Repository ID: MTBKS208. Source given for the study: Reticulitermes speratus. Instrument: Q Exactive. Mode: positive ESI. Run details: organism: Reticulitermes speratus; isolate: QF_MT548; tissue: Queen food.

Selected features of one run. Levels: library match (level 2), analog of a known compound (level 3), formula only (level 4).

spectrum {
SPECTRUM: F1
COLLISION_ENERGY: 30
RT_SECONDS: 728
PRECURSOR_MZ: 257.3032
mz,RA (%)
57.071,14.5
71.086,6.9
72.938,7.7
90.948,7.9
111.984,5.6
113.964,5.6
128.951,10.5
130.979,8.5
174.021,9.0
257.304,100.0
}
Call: No confident match or formula.

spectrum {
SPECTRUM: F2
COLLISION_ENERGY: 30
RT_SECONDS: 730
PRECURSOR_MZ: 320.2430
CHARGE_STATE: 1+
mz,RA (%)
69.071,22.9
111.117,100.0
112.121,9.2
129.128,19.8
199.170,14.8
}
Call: Likely formula C16H30O5 ([M+NH4]+, ion C16H34NO5+). Confidence 0.95.
Annotated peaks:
  199.170 C12H23O2+
  129.128 C8H17O+
  111.117 C8H15+
  69.071 C5H9+

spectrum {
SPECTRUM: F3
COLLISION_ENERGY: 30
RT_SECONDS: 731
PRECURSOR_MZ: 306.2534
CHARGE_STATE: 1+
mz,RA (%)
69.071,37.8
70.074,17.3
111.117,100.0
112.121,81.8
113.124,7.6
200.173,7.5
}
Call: Not annotated.

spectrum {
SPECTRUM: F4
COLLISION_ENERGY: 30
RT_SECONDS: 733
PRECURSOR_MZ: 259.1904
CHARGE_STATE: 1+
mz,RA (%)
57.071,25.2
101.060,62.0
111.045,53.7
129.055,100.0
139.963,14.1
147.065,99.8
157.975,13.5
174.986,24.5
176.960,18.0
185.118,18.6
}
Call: Likely formula C14H26O4 ([M+H]+, ion C14H27O4+). Likely class: Fatty Acyls. Confidence 0.97.
Ranked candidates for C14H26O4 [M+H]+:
  0.49 Diisobutyl adipate, CC(C)COC(=O)CCCCC(=O)OCC(C)C
  0.13 dibutyladipate, CCCCOC(=O)CCCCC(=O)OCCCC
  0.38 none of these
Annotated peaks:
  185.118 C10H17O3+
  147.065 C6H11O4+
  129.055 C6H9O3+
  111.045 C6H7O2+
  101.060 C5H9O2+
  57.071 C4H9+

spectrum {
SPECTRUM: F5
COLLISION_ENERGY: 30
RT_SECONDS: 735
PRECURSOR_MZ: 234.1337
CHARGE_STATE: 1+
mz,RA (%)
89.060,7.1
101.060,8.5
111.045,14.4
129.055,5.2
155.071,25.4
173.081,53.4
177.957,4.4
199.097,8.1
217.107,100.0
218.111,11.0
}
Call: Composition C10H20NO5+; not identified further. Confidence 1.00.
Annotated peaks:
  217.107 C10H17O5+
  199.097 C10H15O4+
  173.081 C8H13O4+
  155.071 C8H11O3+
  129.055 C6H9O3+
  111.045 C6H7O2+
  101.060 C5H9O2+
  89.060 C4H9O2+

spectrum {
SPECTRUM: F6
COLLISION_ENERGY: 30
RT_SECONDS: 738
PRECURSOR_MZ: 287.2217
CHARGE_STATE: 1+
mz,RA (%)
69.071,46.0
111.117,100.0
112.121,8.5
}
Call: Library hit: 2,2,4-Trimethyl-1,3-pentadienol diisobutyrate; C16H30O4; [M+H]+; CC(C)C(=O)OCC(C)(C)C(OC(=O)C(C)C)C(C)C.
Annotated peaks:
  111.117 C8H15+
  69.071 C5H9+

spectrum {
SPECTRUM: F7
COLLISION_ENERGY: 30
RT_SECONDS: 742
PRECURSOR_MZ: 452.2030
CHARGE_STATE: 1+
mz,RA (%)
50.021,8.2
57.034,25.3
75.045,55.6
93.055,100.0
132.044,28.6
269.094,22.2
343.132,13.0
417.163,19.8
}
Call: Likely formula C21H26N2O8 ([M+NH4]+, ion C21H30N3O8+). Likely class: Benzene and substituted derivatives. Confidence 0.94.
Ranked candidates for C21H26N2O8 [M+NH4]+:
  0.21 O=C(Nc1ccc(Cc2ccc(NC(=O)OCC(O)CO)cc2)cc1)OCC(O)CO (in silico)
  0.06 O=C(Nc1ccc(Cc2ccc(NC(=O)OC(CO)CO)cc2)cc1)OC(CO)CO
  0.73 none of these
Annotated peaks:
  132.044 C8H6NO+
  93.055 C3H9O3+
  75.045 C3H7O2+
  57.034 C3H5O+

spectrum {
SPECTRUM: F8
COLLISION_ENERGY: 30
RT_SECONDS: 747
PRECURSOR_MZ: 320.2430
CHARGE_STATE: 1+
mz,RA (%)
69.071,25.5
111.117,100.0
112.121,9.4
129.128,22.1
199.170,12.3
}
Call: Likely formula C16H30O5 ([M+NH4]+, ion C16H34NO5+). Confidence 0.95.
Annotated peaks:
  199.170 C12H23O2+
  129.128 C8H17O+
  111.117 C8H15+
  69.071 C5H9+

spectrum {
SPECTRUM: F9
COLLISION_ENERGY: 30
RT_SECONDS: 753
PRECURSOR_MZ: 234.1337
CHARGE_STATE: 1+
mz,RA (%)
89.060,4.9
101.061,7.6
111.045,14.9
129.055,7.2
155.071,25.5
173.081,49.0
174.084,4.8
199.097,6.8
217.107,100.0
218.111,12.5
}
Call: Composition C10H20NO5+; not identified further. Confidence 1.00.
Annotated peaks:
  217.107 C10H17O5+
  199.097 C10H15O4+
  173.081 C8H13O4+
  155.071 C8H11O3+
  129.055 C6H9O3+
  111.045 C6H7O2+
  101.061 C5H9O2+
  89.060 C4H9O2+

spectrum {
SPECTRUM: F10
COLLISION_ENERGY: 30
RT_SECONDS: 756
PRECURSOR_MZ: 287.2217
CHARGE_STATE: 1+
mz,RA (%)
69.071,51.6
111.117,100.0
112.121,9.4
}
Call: 2,2,4-Trimethyl-1,3-pentadienol diisobutyrate, C16H30O4, [M+H]+, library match (level 2). SMILES CC(C)C(=O)OCC(C)(C)C(OC(=O)C(C)C)C(C)C.
Annotated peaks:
  111.117 C8H15+
  69.071 C5H9+

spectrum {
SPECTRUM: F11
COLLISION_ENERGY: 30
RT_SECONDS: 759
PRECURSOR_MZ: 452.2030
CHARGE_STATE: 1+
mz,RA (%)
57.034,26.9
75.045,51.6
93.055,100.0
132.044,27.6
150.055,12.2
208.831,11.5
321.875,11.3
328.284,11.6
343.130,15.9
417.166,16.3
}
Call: Likely formula C21H26N2O8 ([M+NH4]+, ion C21H30N3O8+). Confidence 0.93.
Ranked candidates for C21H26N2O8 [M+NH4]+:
  0.21 O=C(Nc1ccc(Cc2ccc(NC(=O)OCC(O)CO)cc2)cc1)OCC(O)CO (in silico)
  0.06 O=C(Nc1ccc(Cc2ccc(NC(=O)OC(CO)CO)cc2)cc1)OC(CO)CO
  0.73 none of these
Annotated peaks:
  417.166 C21H25N2O7+
  343.130 C18H19N2O5+
  150.055 C8H8NO2+
  132.044 C8H6NO+
  93.055 C3H9O3+
  75.045 C3H7O2+
  57.034 C3H5O+

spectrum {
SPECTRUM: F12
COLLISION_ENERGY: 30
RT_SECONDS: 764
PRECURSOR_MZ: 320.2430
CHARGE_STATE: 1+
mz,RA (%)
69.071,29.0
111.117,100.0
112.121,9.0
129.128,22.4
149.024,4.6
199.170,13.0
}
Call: Likely formula C16H30O5 ([M+NH4]+, ion C16H34NO5+). Confidence 0.96.
Annotated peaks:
  199.170 C12H23O2+
  129.128 C8H17O+
  111.117 C8H15+
  69.071 C5H9+

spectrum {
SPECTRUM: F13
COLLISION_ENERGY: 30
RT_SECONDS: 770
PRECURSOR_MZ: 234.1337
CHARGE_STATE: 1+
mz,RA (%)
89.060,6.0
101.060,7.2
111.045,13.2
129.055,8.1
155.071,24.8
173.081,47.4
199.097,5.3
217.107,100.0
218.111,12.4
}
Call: Composition C10H20NO5+; not identified further. Confidence 1.00.
Annotated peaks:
  217.107 C10H17O5+
  199.097 C10H15O4+
  173.081 C8H13O4+
  155.071 C8H11O3+
  129.055 C6H9O3+
  111.045 C6H7O2+
  101.060 C5H9O2+
  89.060 C4H9O2+

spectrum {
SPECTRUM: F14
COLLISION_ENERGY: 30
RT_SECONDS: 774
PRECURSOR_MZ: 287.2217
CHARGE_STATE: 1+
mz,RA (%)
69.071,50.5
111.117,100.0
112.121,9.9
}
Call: C16H30O4, seen as [M+H]+. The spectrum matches 2,2,4-Trimethyl-1,3-pentadienol diisobutyrate, CC(C)C(=O)OCC(C)(C)C(OC(=O)C(C)C)C(C)C (MSI level 2).
Annotated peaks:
  111.117 C8H15+
  69.071 C5H9+

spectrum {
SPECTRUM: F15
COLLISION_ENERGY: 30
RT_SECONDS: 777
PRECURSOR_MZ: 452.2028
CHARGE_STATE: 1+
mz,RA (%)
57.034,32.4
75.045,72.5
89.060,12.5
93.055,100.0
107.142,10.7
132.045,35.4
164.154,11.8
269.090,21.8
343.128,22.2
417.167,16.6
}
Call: Likely formula C21H26N2O8 ([M+NH4]+, ion C21H30N3O8+). Likely class: Benzene and substituted derivatives. Confidence 0.93.
Ranked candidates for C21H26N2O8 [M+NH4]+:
  0.21 O=C(Nc1ccc(Cc2ccc(NC(=O)OCC(O)CO)cc2)cc1)OCC(O)CO (in silico)
  0.06 O=C(Nc1ccc(Cc2ccc(NC(=O)OC(CO)CO)cc2)cc1)OC(CO)CO
  0.73 none of these
Annotated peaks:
  417.167 C21H25N2O7+
  269.090 C12H15NO6+•
  132.045 C8H6NO+
  93.055 C3H9O3+
  89.060 C4H9O2+
  75.045 C3H7O2+
  57.034 C3H5O+

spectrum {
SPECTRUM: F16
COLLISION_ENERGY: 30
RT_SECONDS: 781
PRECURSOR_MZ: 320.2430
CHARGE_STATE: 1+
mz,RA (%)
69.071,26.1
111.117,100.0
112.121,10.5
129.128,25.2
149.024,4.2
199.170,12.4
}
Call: Likely formula C16H30O5 ([M+NH4]+, ion C16H34NO5+). Confidence 0.96.
Annotated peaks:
  199.170 C12H23O2+
  129.128 C8H17O+
  111.117 C8H15+
  69.071 C5H9+

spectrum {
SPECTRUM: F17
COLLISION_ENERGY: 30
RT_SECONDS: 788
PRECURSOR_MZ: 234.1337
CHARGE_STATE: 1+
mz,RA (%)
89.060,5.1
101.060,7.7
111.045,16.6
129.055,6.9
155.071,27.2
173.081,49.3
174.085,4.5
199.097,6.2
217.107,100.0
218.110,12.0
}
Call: Composition C10H20NO5+; not identified further. Confidence 1.00.
Annotated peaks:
  217.107 C10H17O5+
  199.097 C10H15O4+
  173.081 C8H13O4+
  155.071 C8H11O3+
  129.055 C6H9O3+
  111.045 C6H7O2+
  101.060 C5H9O2+
  89.060 C4H9O2+

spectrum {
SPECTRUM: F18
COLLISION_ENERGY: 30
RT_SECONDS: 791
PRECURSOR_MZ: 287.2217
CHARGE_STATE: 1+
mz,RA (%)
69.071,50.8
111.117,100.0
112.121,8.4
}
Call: [M+H]+ of C16H30O4: 2,2,4-Trimethyl-1,3-pentadienol diisobutyrate, CC(C)C(=O)OCC(C)(C)C(OC(=O)C(C)C)C(C)C. Confidence 0.93.
Ranked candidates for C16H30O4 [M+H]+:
  0.93 2,2,4-Trimethyl-1,3-pentadienol diisobutyrate, CC(C)C(=O)OCC(C)(C)C(OC(=O)C(C)C)C(C)C
  0.07 none of these
Annotated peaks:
  111.117 C8H15+
  69.071 C5H9+

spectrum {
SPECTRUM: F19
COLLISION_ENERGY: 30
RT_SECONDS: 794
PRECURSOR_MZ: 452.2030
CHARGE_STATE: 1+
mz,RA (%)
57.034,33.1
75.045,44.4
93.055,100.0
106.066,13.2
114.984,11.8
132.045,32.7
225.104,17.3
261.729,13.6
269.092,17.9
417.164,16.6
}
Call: Likely formula C21H26N2O8 ([M+NH4]+, ion C21H30N3O8+). Likely class: Benzene and substituted derivatives. Confidence 0.92.
Ranked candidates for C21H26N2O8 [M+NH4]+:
  0.21 O=C(Nc1ccc(Cc2ccc(NC(=O)OCC(O)CO)cc2)cc1)OCC(O)CO (in silico)
  0.06 O=C(Nc1ccc(Cc2ccc(NC(=O)OC(CO)CO)cc2)cc1)OC(CO)CO
  0.73 none of these
Annotated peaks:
  132.045 C8H6NO+
  106.066 C7H8N+
  93.055 C3H9O3+
  75.045 C3H7O2+
  57.034 C3H5O+

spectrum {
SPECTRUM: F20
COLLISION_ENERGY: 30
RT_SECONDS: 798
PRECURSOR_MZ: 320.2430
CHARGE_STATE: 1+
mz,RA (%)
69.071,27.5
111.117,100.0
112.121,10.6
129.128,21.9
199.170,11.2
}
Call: Likely formula C16H30O5 ([M+NH4]+, ion C16H34NO5+). Confidence 0.95.
Annotated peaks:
  199.170 C12H23O2+
  129.128 C8H17O+
  111.117 C8H15+
  69.071 C5H9+
